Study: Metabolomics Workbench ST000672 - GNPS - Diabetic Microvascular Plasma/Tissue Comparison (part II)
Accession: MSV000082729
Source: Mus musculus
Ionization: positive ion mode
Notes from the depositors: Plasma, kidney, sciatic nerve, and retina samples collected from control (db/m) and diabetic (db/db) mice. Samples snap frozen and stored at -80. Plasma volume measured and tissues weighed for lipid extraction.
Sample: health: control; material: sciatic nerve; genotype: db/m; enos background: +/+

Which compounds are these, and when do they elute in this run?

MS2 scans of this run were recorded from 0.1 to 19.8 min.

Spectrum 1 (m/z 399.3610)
175.1508 -> 3,
199.0717 -> 10,
227.1747 -> 4,
256.9721 -> 3,
269.2249 -> 4 (C20H29+),
299.1600 -> 11,
301.2932 -> 4,
338.9636 -> 5,
381.3495 -> 33 (C28H45+ (loss of H2O)),
399.3615 -> 100 (C28H47O+ (precursor))
Call: The ion is C28H47O+. Class: Steroids and steroid derivatives. RT 5.0 min.
Candidates for C28H46O [M+H]+, with the chance of each: episterol, C=C(CCC(C)C1CCC2C3=CCC4CC(O)CCC4(C)C3CCC21C)C(C)C (27%); fecosterol, C=C(CCC(C)C1CCC2C3=C(CCC21C)C1(C)CCC(O)CC1CC3)C(C)C (13%); 4alpha-methylzymosterol, CC(C)=CCCC(C)C1CCC2C3=C(CCC21C)C1(C)CCC(O)C(C)C1CC3 (10%); CC(CCCC(C)(C)C)C1CCC2C3=CC=C4CC(O)CCC4(C)C3CCC21C (8%); ergosta-5,7-dien-3betabeta-ol, CC(C)C(C)CCC(C)C1CCC2C3=CC=C4CC(O)CCC4(C)C3CCC21C (6%); other (36%)

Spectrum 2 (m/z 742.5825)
184.0733 -> 5,
262.2543 -> 19 (C18H32N+),
532.5081 -> 6 (C35H66NO2+),
544.5074 -> 31 (C36H66NO2+),
562.5190 -> 38 (C36H68NO3+),
599.5048 -> 7 (C39H67O4+),
600.5060 -> 8,
601.5101 -> 58,
627.5319 -> 6 (C41H71O4+),
724.5709 -> 100 (C42H78NO8+ (loss of H2O))
Call: C42H80NO9+; most likely C42H79NO9 as [M+H]+. No structure assigned. Class: Sphingolipids. RT 6.1 min.

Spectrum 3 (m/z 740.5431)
88.1128 -> 4 (C5H14N+),
184.0746 -> 3,
313.2759 -> 2 (C19H37O3+),
551.5027 -> 61 (C35H67O4+),
598.4840 -> 4 (C31H69NO7P+),
599.4923 -> 25 (C35H67O7+),
625.5147 -> 13 (C34H74O7P+),
723.4978 -> 6,
723.5229 -> 2,
740.5338 -> 100
Call: Lipid: PG 32:0 (C38H75O10P, [M+NH4]+). RT 5.6 min.

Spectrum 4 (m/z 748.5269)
184.0732 -> 11 (C5H15NO4P+),
359.2572 -> 17 (C23H35O3+),
361.2730 -> 25 (C23H37O3+),
364.2604 -> 5 (C18H39NO4P+),
385.2732 -> 12,
388.2608 -> 17 (C20H39NO4P+),
390.2761 -> 12 (C20H41NO4P+),
607.5065 -> 22,
730.5134 -> 3 (C43H73NO6P+ (loss of H2O)),
748.5299 -> 100 (C43H75NO7P+ (precursor))
Call: The ion is C43H75NO7P+. Class: Glycerophospholipids. RT 6.4 min.

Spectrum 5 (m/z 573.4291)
149.0741 -> 6 (C5H13N2OS+),
261.1309 -> 4,
295.3021 -> 3,
366.3371 -> 19 (C23H44NO2+),
443.3653 -> 100,
555.4160 -> 50 (C31H59N2O4S+ (loss of H2O)),
573.4335 -> 29 (C31H61N2O5S+ (precursor))
Call: C31H61N2O5S+; most likely C31H60N2O5S as [M+H]+. No structure assigned. Class: Fatty Acyls. RT 4.9 min.
Candidates for C31H60N2O5S [M+H]+, with the chance of each: CCCCCCCCCCCCCCCCCCCC(=O)SCCNC(=O)CCNC(=O)C(O)C(C)(C)CO (in silico) (21%); other (79%)

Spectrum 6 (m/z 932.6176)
655.5644 -> 100 (C43H75O4+),
915.5919 -> 13 (C49H88O13P+ (loss of NH3)),
915.6320 -> 3,
932.6195 -> 22 (C49H91NO13P+ (precursor))
Call: phosphatidylinositol; PI 40:4; C49H87O13P; [M+NH4]+. Sum composition; the individual chains are not resolved. RT 6.2 min.

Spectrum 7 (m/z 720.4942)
184.0734 -> 95 (C5H15NO4P+),
185.0760 -> 23,
336.2299 -> 40 (C16H35NO4P+),
339.2870 -> 13,
382.2163 -> 14,
385.2742 -> 100,
523.4650 -> 12,
577.5162 -> 22 (C37H69O4+),
579.4772 -> 26 (C39H63O3+),
605.5464 -> 13
Call: The ion is C41H71NO7P+. Class: Glycerophospholipids. RT 5.9 min.

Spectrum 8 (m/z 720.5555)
124.9997 -> 1,
184.0734 -> 36 (C5H15NO4P+),
285.2426 -> 8 (C17H33O3+),
313.2739 -> 9 (C19H37O3+),
523.4713 -> 19 (C33H63O4+),
541.4820 -> 5 (C33H65O5+),
579.5294 -> 1,
605.5438 -> 2,
718.2578 -> 1,
720.5525 -> 100 (C39H79NO8P+ (precursor))
Call: PC 31:0, C39H78NO8P, [M+H]+; phosphatidylcholine by its class-specific fragments. Sum composition; the individual chains are not resolved. RT 6.4 min.

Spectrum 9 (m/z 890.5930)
613.5537 -> 100 (C41H73O3+),
705.5781 -> 67,
792.6625 -> 4,
832.5927 -> 3,
873.5826 -> 41 (C50H84NO9P+•),
890.5886 -> 69 (C50H85NO10P+ (precursor))
Call: Fragments are those of a phosphatidylserine. Mass fits PS 44:7, C50H84NO10P, as [M+H]+. Sum composition; the individual chains are not resolved. RT 6.1 min.

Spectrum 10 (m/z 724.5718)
262.2514 -> 34 (C18H32N+),
386.2449 -> 5,
417.2351 -> 5,
526.4969 -> 12 (C36H64NO+),
528.5152 -> 5 (C36H66NO+),
544.5090 -> 45 (C36H66NO2+),
562.5198 -> 7 (C36H68NO3+),
598.4868 -> 8,
706.5577 -> 100 (C42H76NO7+ (loss of H2O)),
707.5094 -> 7
Call: C42H78NO8+; most likely C42H77NO8 as [M+H]+. No structure assigned. Class: Sphingolipids. RT 5.7 min.

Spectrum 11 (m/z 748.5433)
184.0726 -> 34 (C5H15NO4P+),
339.2902 -> 2,
340.2932 -> 4,
362.2480 -> 3,
363.2466 -> 3,
385.2749 -> 4,
386.2778 -> 8,
387.2809 -> 6,
563.5377 -> 100 (C37H71O3+),
607.5015 -> 14
Call: C40H79NO9P+; most likely C40H78NO9P as [M+H]+. No structure assigned. Class: Glycerophospholipids. RT 6.0 min.

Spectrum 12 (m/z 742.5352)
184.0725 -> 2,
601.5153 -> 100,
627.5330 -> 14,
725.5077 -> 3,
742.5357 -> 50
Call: PE 36:3, C41H76NO8P, [M+H]+; phosphatidylethanolamine by its class-specific fragments. Only the total of carbons and double bonds is known. RT 6.4 min.

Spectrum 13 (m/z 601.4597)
149.0745 -> 6 (C5H13N2OS+),
261.1261 -> 3,
394.3676 -> 23 (C25H48NO2+),
471.3972 -> 100,
583.4495 -> 57 (C33H63N2O4S+ (loss of H2O)),
601.4603 -> 29 (C33H65N2O5S+ (precursor))
Call: C33H65N2O5S+; most likely C33H64N2O5S as [M+H]+. No structure assigned. Class: Fatty Acyls. RT 5.7 min.
Candidates for C33H64N2O5S [M+H]+, with the chance of each: CCCCCCCCCCCCCCCCCCCCCC(=O)SCCNC(=O)CCNC(=O)C(O)C(C)(C)CO (in silico) (19%); other (81%)

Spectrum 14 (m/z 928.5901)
59.0630 -> 3,
651.5323 -> 100,
869.3682 -> 3,
911.5641 -> 12 (C49H84O13P+ (loss of NH3)),
928.5970 -> 14 (C49H87NO13P+ (precursor))
Call: [M+NH4]+ of PI 40:6, C49H83O13P (rule-based lipid annotation). RT 5.7 min.

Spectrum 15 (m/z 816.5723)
184.0728 -> 8,
631.5629 -> 100,
675.5322 -> 18 (C38H76O7P+),
758.5660 -> 56 (C42H81NO8P+ (loss of C2H2O2)),
816.5701 -> 57 (C44H83NO10P+ (precursor))
Call: Fragments are those of a phosphatidylserine. Mass fits PS 38:2, C44H82NO10P, as [M+H]+. RT 6.4 min.

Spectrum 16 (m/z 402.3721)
147.1163 -> 3,
159.1182 -> 5 (C12H15+),
199.1523 -> 5,
227.1802 -> 5,
227.1885 -> 3,
241.1950 -> 5,
255.2087 -> 6,
283.2529 -> 3,
367.3361 -> 100 (C27H43+ (loss of H2O + NH3)),
385.3459 -> 39 (C27H45O+ (loss of NH3))
Call: The ion is C27H48NO+. Class: Steroids and steroid derivatives. RT 5.7 min.

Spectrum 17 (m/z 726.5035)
146.9820 -> 2 (C2H5NaO4P+),
413.2039 -> 1,
521.4563 -> 4,
543.4339 -> 11,
667.4271 -> 15 (C35H65NaO8P+ (loss of C3H9N)),
726.5023 -> 100 (C38H74NNaO8P+ (precursor))
Call: Lipid PC 30:1 (C38H74NO8P, [M+Na]+); chains and positions are not fixed. RT 5.6 min.

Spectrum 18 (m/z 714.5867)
250.2507 -> 10,
264.2679 -> 28 (C18H34N+),
282.2752 -> 3,
516.5104 -> 13,
518.5276 -> 4 (C35H68NO+),
534.5217 -> 43 (C35H68NO2+),
552.5293 -> 5,
599.5003 -> 7,
696.5745 -> 100 (C41H78NO7+ (loss of H2O)),
714.5795 -> 67
Call: Level 3: C41H79NO8 | [M+H]+ | HexCer 35:1;O2 or isomer. Only the total of carbons and double bonds is known. Class: hexosylceramide. RT 6.4 min.

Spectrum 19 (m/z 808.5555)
207.9976 -> 38,
264.2665 -> 14,
548.5361 -> 35,
566.5500 -> 27 (C36H72NO3+),
601.5163 -> 26 (C39H69O4+),
623.5002 -> 100 (C41H67O4+),
710.5905 -> 78 (C42H80NO7+ (loss of H2O4S)),
721.4769 -> 15,
723.5405 -> 17,
728.5975 -> 31
Call: C42H82NO11S+; most likely C42H81NO11S as [M+H]+. No structure assigned. Class: Sphingolipids. RT 5.3 min.
Candidates for C42H81NO11S [M+H]+, with the chance of each: CCCCCCCCCCCCCC=CC(O)C(COC1OC(CO)C(OS(=O)(=O)O)C(O)C1O)NC(=O)CCCCCCCCCCCCCCCCC (23%); CCCCCC=CC(O)C(COC1OC(CO)C(O)C(OSOOO)C1O)NC(=O)CCCCCCCCCCCCCCCCCCCCCCCCC (4%); other (73%)

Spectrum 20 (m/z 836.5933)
184.0731 -> 13 (C9H12O4+•),
264.2682 -> 17 (C18H34N+),
558.5612 -> 9 (C38H72NO+),
576.5709 -> 24 (C38H74NO2+),
594.5689 -> 3,
651.5317 -> 60 (C43H71O4+),
695.5082 -> 4 (C37H75O9S+),
738.6198 -> 100 (C44H84NO7+ (loss of H2O4S)),
756.6268 -> 26,
819.5643 -> 3
Call: Lipid SHexCer 38:1;O2 (C44H85NO11S, [M+H]+); chains and positions are not fixed. RT 6.1 min.

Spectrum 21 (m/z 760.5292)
124.9999 -> 5 (C2H6O4P+),
184.0731 -> 100 (C5H15NO4P+),
185.0761 -> 43,
186.0777 -> 20,
385.2732 -> 2,
758.1464 -> 9
Call: Level 3: PC O-36:8 | C44H74NO7P | [M+H]+. Only the total of carbons and double bonds is known. RT 6.4 min.

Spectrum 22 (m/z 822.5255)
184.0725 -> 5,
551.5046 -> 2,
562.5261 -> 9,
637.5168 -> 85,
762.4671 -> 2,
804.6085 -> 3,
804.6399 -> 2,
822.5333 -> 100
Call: phosphatidylserine; PS 39:6; C45H76NO10P; [M+H]+. RT 5.4 min.

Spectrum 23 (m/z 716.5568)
124.9998 -> 1,
184.0736 -> 26 (C5H15NO4P+),
575.5017 -> 22 (C37H67O4+),
601.5198 -> 3 (C39H69O4+),
714.2713 -> 1,
716.5549 -> 100 (C40H79NO7P+ (precursor))
Call: Level 3: PC O-32:2 | C40H78NO7P | [M+H]+. Sum composition; the individual chains are not resolved. RT 6.1 min.

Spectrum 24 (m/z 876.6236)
262.2550 -> 9 (C18H32N+),
573.5232 -> 6 (C38H69O3+),
577.5179 -> 9 (C37H69O4+),
603.5386 -> 7,
616.5999 -> 25 (C41H78NO2+),
691.6426 -> 7 (C45H87O2S+),
759.5792 -> 15,
778.6570 -> 100 (C47H88NO7+ (loss of H2O4S)),
796.6680 -> 33 (C47H90NO8+ (loss of SO3)),
858.5848 -> 7
Call: C47H90NO11S+; most likely C47H89NO11S as [M+H]+. No structure assigned. Class: Sphingolipids. RT 6.4 min.

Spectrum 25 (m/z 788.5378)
184.0719 -> 41,
335.2552 -> 8,
337.2711 -> 51,
339.2887 -> 13 (C21H39O3+),
398.2928 -> 7 (C22H40NO5+),
603.5312 -> 100,
753.4979 -> 8,
770.6205 -> 6,
771.5239 -> 15 (C42H76O10P+ (loss of NH3)),
788.5453 -> 95 (C42H79NO10P+ (precursor))
Call: phosphatidylserine; PS 36:2; C42H78NO10P; [M+H]+. Sum composition; the individual chains are not resolved. RT 4.7 min.

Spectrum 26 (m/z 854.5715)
184.0726 -> 14 (C5H15NO4P+),
577.5171 -> 32 (C37H69O4+),
837.5457 -> 4 (C43H82O13P+ (loss of NH3)),
854.5687 -> 100 (C43H85NO13P+ (precursor))
Call: Formula only (level 4): ion C43H85NO13P+; adduct uncertain. RT 5.6 min.

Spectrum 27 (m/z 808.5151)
184.0750 -> 2,
548.5399 -> 6 (C36H70NO2+),
566.5462 -> 11,
623.4988 -> 84,
710.5719 -> 2,
723.5450 -> 2,
728.5972 -> 6,
790.5574 -> 3,
808.5077 -> 100 (C44H75NO10P+ (precursor))
Call: The ion is C44H75NO10P+. Class: Glycerophospholipids. RT 5.1 min.

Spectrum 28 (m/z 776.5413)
184.0724 -> 7 (C5H15NO4P+),
591.5338 -> 100 (C38H71O4+),
635.5031 -> 17 (C35H72O7P+),
776.5483 -> 81 (C41H79NO10P+ (precursor))
Call: The ion is C41H79NO10P+. Class: Glycerophospholipids. RT 6.0 min.

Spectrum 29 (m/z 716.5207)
125.0017 -> 3,
184.0729 -> 100 (C5H15NO4P+),
185.0757 -> 10,
518.4899 -> 6 (C34H64NO2+),
536.4990 -> 5,
547.4724 -> 3,
554.5095 -> 2,
575.4951 -> 47,
601.5170 -> 14,
698.5538 -> 15
Call: The ion is C39H75NO8P+. Class: Glycerophospholipids. RT 5.7 min.
